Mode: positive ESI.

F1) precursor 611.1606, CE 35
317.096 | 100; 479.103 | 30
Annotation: Composition C27H31O16+; not identified further. (p = 0.99). RT 43.3 min.
Peak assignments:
  m/z 317.096 C24H13O+
  m/z 479.103 C18H23O15+

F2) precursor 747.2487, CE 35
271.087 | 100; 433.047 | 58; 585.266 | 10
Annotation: Level 4: C28H47N2O19S+. RT 55.7 min.
Peak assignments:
  m/z 271.087 C18H11N2O+
  m/z 433.047 C12H17O17+
  m/z 585.266 C27H41N2O12+

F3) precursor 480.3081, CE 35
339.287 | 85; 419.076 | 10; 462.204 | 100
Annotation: Fragments are those of a lysophosphatidylethanolamine. Mass fits LPE 18:1, C23H46NO7P, as [M+H]+. RT 85.5 min.

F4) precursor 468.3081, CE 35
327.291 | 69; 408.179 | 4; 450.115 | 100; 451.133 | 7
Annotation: Lipid: LPE 17:0 (C22H46NO7P, [M+H]+). RT 88.9 min.
Peak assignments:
  m/z 327.291 C20H39O3+

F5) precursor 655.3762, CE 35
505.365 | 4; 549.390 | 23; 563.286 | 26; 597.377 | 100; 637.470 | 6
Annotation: C32H49FN10O2P+ fits the precursor and fragments; [M+H]+ of C32H48FN10O2P. Structure not assigned. RT 103.4 min.
Peak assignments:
  m/z 563.286 C28H38N9O2P+•

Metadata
Listed for the study as a whole: Petroselinum crispum, blank sample
MS platform: LTQ-FT (Thermo Fisher Scientific)
Sample metadata: treatment: greenhouse grown, 34S labeled; tissue: shoot; cultivar: Paramount; organism: Petroselinum crispum
Study: LC-MS analysis of parsley
Accession: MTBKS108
